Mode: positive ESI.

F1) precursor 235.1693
235.169; 999 "C15H23O2+ precursor"
217.195; 18
217.158; 13 "C15H21O+"
193.204; 10
190.989; 13
180.110; 21
179.107; 238 "C11H15O2+"
179.071; 12
177.055; 12
172.978; 113
160.060; 11
159.065; 196
151.112; 15 "C10H15O+"
149.962; 14
147.117; 19 "C11H15+"
137.133; 18 "C10H17+"
135.117; 13 "C10H15+"
133.102; 15 "C10H13+"
131.951; 12
125.964; 17
123.117; 14 "C9H15+"
123.081; 12 "C8H11O+"
121.101; 16 "C9H13+"
119.086; 13 "C9H11+"
109.101; 48 "C8H13+"
109.065; 12 "C7H9O+"
107.086; 23 "C8H11+"
102.055; 37
99.081; 10 "C6H11O+"
95.086; 53 "C7H11+"
93.070; 16 "C7H9+"
83.086; 10 "C6H11+"
81.070; 36 "C6H9+"
57.070; 242 "C4H9+"
57.034; 17 "C3H5O+"
56.050; 14
Annotation?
Ion formula C15H23O2+; adduct and structure open. (p = 1.00). It comes off at 312 s.
Candidates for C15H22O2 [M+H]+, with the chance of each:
  3,5-Ditert-butyl-4-hydroxybenzaldehyde, CC(C)(C)c1cc(C=O)cc(C(C)(C)C)c1O: 0.15
  3,5-Di-tert-butylsalicylaldehyde, CC(C)(C)c1cc(C=O)c(O)c(C(C)(C)C)c1: 0.09
  other: 0.76

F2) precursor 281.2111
281.211; 847 "C17H29O3+ precursor"
263.237; 104
263.201; 636 "C17H27O2+"
253.216; 389 "C16H29O2+"
241.884; 113
240.269; 841
231.899; 263
151.112; 103 "C10H15O+"
147.117; 105 "C11H15+"
135.117; 307 "C10H15+"
135.081; 556 "C9H11O+"
133.102; 125 "C10H13+"
123.117; 245 "C9H15+"
121.102; 353 "C9H13+"
119.086; 249 "C9H11+"
111.117; 370 "C8H15+"
109.101; 662 "C8H13+"
107.086; 519 "C8H11+"
97.101; 587 "C7H13+"
97.065; 102 "C6H9O+"
95.086; 975 "C7H11+"
93.070; 250 "C7H9+"
85.101; 317 "C6H13+"
85.065; 116 "C5H9O+"
83.086; 999 "C6H11+"
81.070; 899 "C6H9+"
79.054; 127 "C6H7+"
71.086; 457 "C5H11+"
71.049; 137 "C4H7O+"
69.070; 706 "C5H9+"
69.034; 254 "C4H5O+"
67.055; 455 "C5H7+"
60.045; 439
57.070; 517 "C4H9+"
57.034; 255 "C3H5O+"
55.055; 460 "C4H7+"
What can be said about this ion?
Ion formula C17H29O3+; adduct and structure open. (p = 0.96). It comes off at 291 s.

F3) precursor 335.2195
335.219; 999 "C18H32NaO4+ precursor"
318.207; 8
303.251; 6
205.085; 5
121.102; 6 "C9H13+"
109.101; 9 "C8H13+"
109.065; 7 "C7H9O+"
97.065; 7 "C6H9O+"
95.086; 11 "C7H11+"
93.070; 7 "C7H9+"
90.977; 6
81.070; 27 "C6H9+"
80.948; 25
69.070; 20 "C5H9+"
67.055; 11 "C5H7+"
57.070; 7 "C4H9+"
55.055; 6 "C4H7+"
Annotation?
Ion C18H32NaO4+, likely [M+Na]+ of C18H32O4; structure open. Another ion of the same compound would help confirm this. (p = 0.91). It comes off at 297 s.

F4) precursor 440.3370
388.293; 127
387.290; 386 "C25H39O3+"
370.282; 332
369.279; 999 "C25H37O2+"
338.257; 35
337.253; 124 "C24H33O+"
319.242; 106
299.258; 29
277.217; 65 "C18H29O2+"
259.169; 36
241.195; 56 "C18H25+"
227.179; 52 "C17H23+"
227.143; 95 "C16H19O+"
213.164; 92 "C16H21+"
211.148; 33
209.133; 71 "C16H17+"
199.149; 67 "C15H19+"
185.133; 43 "C14H17+"
173.133; 37
161.132; 48 "C12H17+"
159.117; 80 "C12H15+"
147.117; 46 "C11H15+"
145.102; 54 "C11H13+"
135.117; 45 "C10H15+"
133.101; 44 "C10H13+"
131.086; 28
121.101; 43 "C9H13+"
119.086; 47 "C9H11+"
115.076; 62 "C6H11O2+"
109.101; 53 "C8H13+"
107.086; 61 "C8H11+"
105.070; 42 "C8H9+"
95.086; 63 "C7H11+"
93.070; 42 "C7H9+"
90.977; 45
81.070; 64 "C6H9+"
Annotation?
[M+NH4]+ of C25H42O5: Cholic Acid, Methyl Ester, COC(=O)CCC(C)C1CCC2C3C(O)CC4CC(O)CCC4(C)C3CC(O)C12C, or an isomer much like it. Class: Steroids and steroid derivatives. (p = 0.92). It comes off at 294 s.
Candidates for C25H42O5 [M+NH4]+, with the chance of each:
  Cholic Acid, Methyl Ester, COC(=O)CCC(C)C1CCC2C3C(O)CC4CC(O)CCC4(C)C3CC(O)C12C: 0.27
  CC(CC(C)C1CCC2C3C(O)CC4CC(O)CCC4(C)C3CC(O)C12C)C(=O)O: 0.06
  COC(=O)CCC(C)C1CC(O)C2C3C(O)CC4CC(O)CCC4(C)C3CCC12C: 0.03
  other: 0.64

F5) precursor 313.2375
296.230; 233
295.227; 999 "C18H31O3+"
279.232; 543
278.220; 128
277.216; 529 "C18H29O2+"
165.128; 124 "C11H17O+"
161.133; 75 "C12H17+"
149.133; 95 "C11H17+"
149.060; 100
147.117; 84 "C11H15+"
137.133; 68 "C10H17+"
135.117; 133 "C10H15+"
133.102; 108 "C10H13+"
123.117; 95 "C9H15+"
121.102; 176 "C9H13+"
113.096; 93 "C7H13O+"
109.101; 274 "C8H13+"
107.086; 122 "C8H11+"
105.070; 68 "C8H9+"
99.081; 101 "C6H11O+"
97.101; 121 "C7H13+"
97.065; 69 "C6H9O+"
95.086; 440 "C7H11+"
95.049; 76 "C6H7O+"
93.070; 133 "C7H9+"
85.101; 150 "C6H13+"
85.065; 72 "C5H9O+"
83.086; 140 "C6H11+"
81.070; 271 "C6H9+"
79.054; 73 "C6H7+"
71.086; 168 "C5H11+"
71.049; 90
69.070; 126 "C5H9+"
67.055; 169 "C5H7+"
57.070; 276 "C4H9+"
57.034; 121
Which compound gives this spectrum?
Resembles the [M+H-H2O]+ spectrum of FA 18:2;O3 (m/z 311.2217); the precursor differs by +H2. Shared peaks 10, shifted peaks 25. That gives C18H33O4+. The scaffold is a hypothesis. It comes off at 303 s.

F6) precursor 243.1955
243.196; 512 "C14H27O3+ precursor"
227.201; 250
225.185; 43
191.180; 309
189.164; 257
179.180; 168
178.975; 50
160.965; 42
151.148; 265 "C11H19+"
149.133; 171 "C11H17+"
137.133; 53 "C10H17+"
135.117; 161
133.102; 84
132.970; 41
127.112; 45 "C8H15O+"
125.096; 44 "C8H13O+"
123.117; 425 "C9H15+"
121.101; 213 "C9H13+"
111.117; 51 "C8H15+"
111.081; 90 "C7H11O+"
110.105; 43
109.101; 734 "C8H13+"
107.086; 127 "C8H11+"
99.081; 50 "C6H11O+"
97.101; 429 "C7H13+"
95.086; 999 "C7H11+"
93.070; 47 "C7H9+"
85.065; 88 "C5H9O+"
83.086; 574 "C6H11+"
81.070; 460 "C6H9+"
71.086; 47 "C5H11+"
71.049; 53 "C4H7O+"
69.070; 247 "C5H9+"
67.055; 204 "C5H7+"
57.070; 97 "C4H9+"
55.055; 185 "C4H7+"
Annotation?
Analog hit: MG 16:1 | [M+H-H2O]+ | delta -68.0626 | -C5H8. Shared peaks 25, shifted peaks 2. Ion formula C14H27O3+. The formula is firmer than the structure. It comes off at 288 s.

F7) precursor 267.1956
267.195; 676 "C16H27O3+ precursor"
251.201; 115
250.189; 217
249.185; 999 "C16H25O2+"
220.906; 62
207.175; 111
173.133; 67 "C13H17+"
147.117; 156 "C11H15+"
135.117; 62 "C10H15+"
133.102; 207 "C10H13+"
131.086; 44 "C10H11+"
123.117; 56 "C9H15+"
123.081; 56 "C8H11O+"
121.102; 229 "C9H13+"
119.086; 175 "C9H11+"
111.081; 50 "C7H11O+"
109.101; 213 "C8H13+"
109.065; 58 "C7H9O+"
107.086; 261 "C8H11+"
105.070; 72 "C8H9+"
97.101; 46 "C7H13+"
97.065; 171 "C6H9O+"
95.086; 383 "C7H11+"
95.049; 536 "C6H7O+"
93.070; 323 "C7H9+"
91.054; 119 "C7H7+"
83.086; 211 "C6H11+"
81.070; 329 "C6H9+"
80.948; 74
79.055; 139 "C6H7+"
71.049; 128 "C4H7O+"
69.070; 227 "C5H9+"
67.055; 137 "C5H7+"
60.045; 64
57.070; 115 "C4H9+"
55.055; 64 "C4H7+"
What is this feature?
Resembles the [M+H]+ spectrum of FA 18:2;O (m/z 297.2424); the precursor differs by -C2H6. (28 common, 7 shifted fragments) That gives C16H26O3 ([M+H]+). The scaffold is a hypothesis. It comes off at 266 s.

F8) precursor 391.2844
374.278; 55
373.274; 266 "C24H37O3+"
356.267; 215
355.263; 696 "C24H35O2+"
337.253; 225 "C24H33O+"
310.262; 291
309.258; 999 "C23H33+"
255.175; 46
245.154; 63 "C16H21O2+"
227.180; 49 "C17H23+"
227.143; 43
215.179; 72 "C16H23+"
213.164; 51 "C16H21+"
199.148; 83 "C15H19+"
185.134; 41
167.034; 94 "C8H7O4+"
163.148; 68 "C12H19+"
151.092; 38
150.131; 40
150.027; 54
149.133; 216 "C11H17+"
149.024; 962 "C8H5O3+"
147.117; 47 "C11H15+"
145.101; 490 "C11H13+"
133.101; 40 "C10H13+"
112.892; 39
109.101; 64 "C8H13+"
107.086; 69 "C8H11+"
97.065; 44
95.086; 44 "C7H11+"
93.070; 60
81.070; 76 "C6H9+"
80.948; 66
71.086; 76
64.044; 35
57.070; 44
What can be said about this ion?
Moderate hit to 12-Ketolithocholic acid, CC(CCC(=O)O)C1CCC2C3CCC4CC(O)CCC4(C)C3CC(=O)C12C; C24H38O4 as [M+H]+. The formula is firmer than the structure. (Lipids and lipid-like molecules > Steroids and steroid derivatives). It comes off at 282 s.

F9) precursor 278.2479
278.248; 999 "C18H32NO+ precursor"
261.221; 38 "C18H29O+"
260.201; 20
243.211; 24 "C18H27+"
219.057; 14
163.148; 16 "C12H19+"
161.133; 18 "C12H17+"
159.117; 13
151.148; 14 "C11H19+"
149.133; 16 "C11H17+"
149.023; 19
147.117; 28 "C11H15+"
137.133; 16 "C10H17+"
135.117; 27 "C10H15+"
133.102; 25 "C10H13+"
123.117; 34 "C9H15+"
121.102; 49 "C9H13+"
119.086; 26 "C9H11+"
109.101; 78 "C8H13+"
107.086; 38 "C8H11+"
105.070; 14 "C8H9+"
99.081; 20 "C6H11O+"
97.065; 27 "C6H9O+"
95.086; 122 "C7H11+"
93.070; 36 "C7H9+"
91.054; 17 "C7H7+"
90.977; 13
85.065; 17 "C5H9O+"
83.086; 25 "C6H11+"
81.070; 103 "C6H9+"
79.054; 17 "C6H7+"
71.086; 20 "C5H11+"
69.070; 31 "C5H9+"
67.055; 71 "C5H7+"
57.070; 32 "C4H9+"
55.055; 14 "C4H7+"
Which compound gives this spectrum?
Ion formula C18H32NO+; adduct and structure open. (p = 0.98). It comes off at 306 s.

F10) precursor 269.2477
269.248; 91 "C17H33O2+ precursor"
253.216; 103
251.200; 111
233.227; 172 "C17H29+"
191.180; 160 "C14H23+"
177.164; 141
163.148; 223
155.143; 57
151.148; 149 "C11H19+"
149.133; 254
137.133; 390 "C10H17+"
135.117; 264 "C10H15+"
133.102; 60 "C10H13+"
127.112; 205 "C8H15O+"
124.121; 60
123.117; 605 "C9H15+"
121.101; 319 "C9H13+"
111.117; 205 "C8H15+"
110.105; 60
109.101; 999 "C8H13+"
107.086; 211 "C8H11+"
99.080; 126 "C6H11O+"
97.101; 254 "C7H13+"
97.065; 98 "C6H9O+"
95.086; 717 "C7H11+"
93.070; 150 "C7H9+"
85.101; 252 "C6H13+"
85.065; 168 "C5H9O+"
83.086; 405 "C6H11+"
81.070; 431 "C6H9+"
71.086; 418 "C5H11+"
69.070; 691 "C5H9+"
67.055; 170 "C5H7+"
57.070; 562 "C4H9+"
57.034; 124 "C3H5O+"
55.055; 151 "C4H7+"
What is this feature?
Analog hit: FA 18:1 | [M+H]+ | delta -14.0157 | -CH2. (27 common, 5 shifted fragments) That gives C17H32O2 ([M+H]+). Suggests one CH2 fewer (demethylated form or lower homolog). The scaffold is a hypothesis. It comes off at 319 s.

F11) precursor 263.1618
263.162; 999 "C14H24NaO3+ precursor"
243.080; 11
133.065; 18 "C9H9O+"
126.992; 8
126.917; 10
109.101; 9 "C8H13+"
107.086; 13 "C8H11+"
98.927; 8
90.977; 10
87.947; 7
79.054; 11 "C6H7+"
67.055; 12 "C5H7+"
57.070; 7 "C4H9+"
55.980; 7
What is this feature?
Ion formula C14H24NaO3+; adduct and structure open. Another ion of the same compound would help confirm this. (p = 0.96). It comes off at 265 s.

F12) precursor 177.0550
150.027; 82
149.024; 999 "C8H5O3+"
121.101; 21
121.029; 26
119.050; 143 "C8H7O+"
102.055; 223
91.054; 45 "C7H7+"
88.022; 76
58.066; 65
56.050; 48
What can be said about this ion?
Ion formula C10H9O3+; adduct and structure open. Possibly formed in the source. (p = 0.95). It comes off at 270 s.

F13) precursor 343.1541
327.253; 58
307.263; 29
295.227; 25
291.232; 58
277.216; 29
249.185; 28
245.227; 23
164.079; 112
163.075; 999 "C10H11O2+"
153.055; 20
135.117; 37
133.102; 22
123.117; 27
121.102; 45 "C9H13+"
109.101; 51 "C8H13+"
107.086; 30
107.049; 21
106.037; 42
105.034; 673 "C7H5O+"
97.101; 35
95.086; 91 "C7H11+"
95.049; 43 "C6H7O+"
93.070; 39
83.086; 41 "C6H11+"
81.070; 62 "C6H9+"
71.086; 23
69.070; 30
67.055; 32
57.070; 32
What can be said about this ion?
Ion formula C20H23O5+; adduct and structure open. Class: Benzene and substituted derivatives. (p = 0.99). It comes off at 316 s.
Candidates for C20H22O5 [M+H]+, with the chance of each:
  Di(propylene glycol) dibenzoate, CC(COCC(C)OC(=O)c1ccccc1)OC(=O)c1ccccc1: 0.30
  2-(2-benzoyloxypropoxy)propyl benzoate, CC(COC(=O)c1ccccc1)OCC(C)OC(=O)c1ccccc1: 0.22
  3-(3-benzoyloxypropoxy)propyl benzoate, O=C(OCCCOCCCOC(=O)c1ccccc1)c1ccccc1: 0.12
  2-(1-benzoyloxypropan-2-yloxy)propyl benzoate, CC(COC(=O)c1ccccc1)OC(C)COC(=O)c1ccccc1: 0.06
  other: 0.30

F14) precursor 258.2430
258.243; 60 "C15H32NO2+ precursor"
242.220; 201
241.216; 999 "C15H29O2+"
240.268; 43
240.232; 28
230.248; 58 "C14H32NO+"
205.195; 44 "C15H25+"
149.133; 75
135.118; 49 "C10H15+"
123.117; 83 "C9H15+"
121.101; 46 "C9H13+"
109.101; 184 "C8H13+"
107.086; 20
97.101; 29
95.086; 160 "C7H11+"
93.070; 24
85.101; 20
85.065; 21
83.086; 97 "C6H11+"
81.070; 119 "C6H9+"
71.086; 65 "C5H11+"
71.049; 21
69.070; 80 "C5H9+"
67.055; 71 "C5H7+"
62.060; 69 "C2H8NO+"
58.066; 438 "C3H8N+"
57.070; 122 "C4H9+"
55.055; 43 "C4H7+"
Best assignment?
Ion formula C15H32NO2+; adduct and structure open. (p = 1.00). It comes off at 310 s.

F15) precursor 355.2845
355.284; 999 "C21H39O4+ precursor"
320.256; 735
315.191; 202
299.258; 281 "C18H35O3+"
245.227; 168 "C18H29+"
175.016; 126
163.148; 125 "C12H19+"
161.133; 177 "C12H17+"
149.133; 167 "C11H17+"
147.117; 141 "C11H15+"
137.133; 170 "C10H17+"
135.117; 206 "C10H15+"
133.102; 235 "C10H13+"
127.112; 129 "C8H15O+"
123.117; 305 "C9H15+"
121.101; 280 "C9H13+"
119.086; 163 "C9H11+"
113.096; 400 "C7H13O+"
111.117; 279 "C8H15+"
109.101; 597 "C8H13+"
107.086; 253 "C8H11+"
105.070; 120 "C8H9+"
99.081; 127 "C6H11O+"
97.101; 777 "C7H13+"
95.086; 829 "C7H11+"
93.070; 282 "C7H9+"
93.037; 232
85.101; 512 "C6H13+"
83.086; 758 "C6H11+"
81.070; 824 "C6H9+"
71.086; 439 "C5H11+"
69.070; 782 "C5H9+"
67.055; 367 "C5H7+"
57.070; 583 "C4H9+"
57.034; 181 "C3H5O+"
55.055; 215 "C4H7+"
What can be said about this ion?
Ion formula C21H39O4+; adduct and structure open. Class: Fatty Acyls. (p = 1.00). It comes off at 317 s.

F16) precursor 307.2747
307.275; 999 "C19H35N2O+ precursor"
290.248; 5 "C19H32NO+"
151.097; 29
147.117; 11 "C11H15+"
133.086; 6
123.117; 11 "C9H15+"
121.101; 5
119.086; 6 "C9H11+"
111.117; 5 "C8H15+"
109.101; 33 "C8H13+"
97.101; 18 "C7H13+"
95.086; 48 "C7H11+"
93.070; 11 "C7H9+"
90.977; 12
89.060; 41
85.101; 31 "C6H13+"
85.065; 6 "C5H9O+"
83.086; 28 "C6H11+"
81.070; 39 "C6H9+"
71.086; 48 "C5H11+"
71.049; 6
69.070; 25 "C5H9+"
69.045; 129 "C3H5N2+"
67.055; 24 "C5H7+"
57.070; 61 "C4H9+"
55.055; 11 "C4H7+"
Annotation?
Best ion formula, uncertain: C19H35N2O+. (p = 0.88). It comes off at 314 s.

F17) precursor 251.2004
251.200; 999 "C16H27O2+ precursor"
248.870; 83
233.191; 234 "C16H25O+"
225.185; 97 "C14H25O2+"
210.186; 87
193.123; 112 "C12H17O2+"
175.149; 95 "C13H19+"
159.117; 97
147.117; 137 "C11H15+"
145.101; 96
135.117; 250 "C10H15+"
133.101; 126 "C10H13+"
123.117; 145 "C9H15+"
121.102; 360 "C9H13+"
119.086; 128 "C9H11+"
113.060; 104 "C6H9O2+"
111.081; 119 "C7H11O+"
109.102; 346 "C8H13+"
107.086; 383 "C8H11+"
105.070; 107 "C8H9+"
105.034; 83 "C7H5O+"
97.065; 283 "C6H9O+"
95.086; 631 "C7H11+"
95.049; 80 "C6H7O+"
93.070; 336 "C7H9+"
85.065; 126 "C5H9O+"
83.086; 80 "C6H11+"
81.070; 484 "C6H9+"
80.948; 106
79.054; 110 "C6H7+"
71.086; 101 "C5H11+"
71.049; 147 "C4H7O+"
69.070; 153 "C5H9+"
67.055; 317 "C5H7+"
64.016; 109
57.070; 358 "C4H9+"
What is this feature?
Ion formula C16H27O2+; adduct and structure open. (p = 1.00). It comes off at 292 s.

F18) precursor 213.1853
213.185; 999 "C13H25O2+ precursor"
178.167; 22
177.164; 174 "C13H21+"
151.148; 24
149.941; 149
149.133; 24
141.001; 27
137.133; 77 "C10H17+"
136.120; 25
135.117; 248 "C10H15+"
131.930; 62
123.117; 22
122.105; 29
121.101; 263
113.096; 75 "C7H13O+"
110.105; 19
109.101; 174 "C8H13+"
108.089; 18
107.086; 197 "C8H11+"
99.081; 75 "C6H11O+"
97.101; 105 "C7H13+"
96.089; 58
95.086; 867 "C7H11+"
93.070; 186 "C7H9+"
88.076; 26
85.065; 54 "C5H9O+"
83.086; 189 "C6H11+"
82.073; 36
81.070; 540 "C6H9+"
79.054; 51 "C6H7+"
71.049; 141 "C4H7O+"
69.070; 148 "C5H9+"
67.055; 149 "C5H7+"
57.070; 33
57.034; 50 "C3H5O+"
55.055; 96 "C4H7+"
What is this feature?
Ion C13H25O2+, likely [M+H]+ of C13H24O2; structure open. (p = 0.91). It comes off at 279 s.

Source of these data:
Organism: Mus musculus
Acquired on: Q Exactive
Sample: material: blood plasma; time: 10 weeks
Study: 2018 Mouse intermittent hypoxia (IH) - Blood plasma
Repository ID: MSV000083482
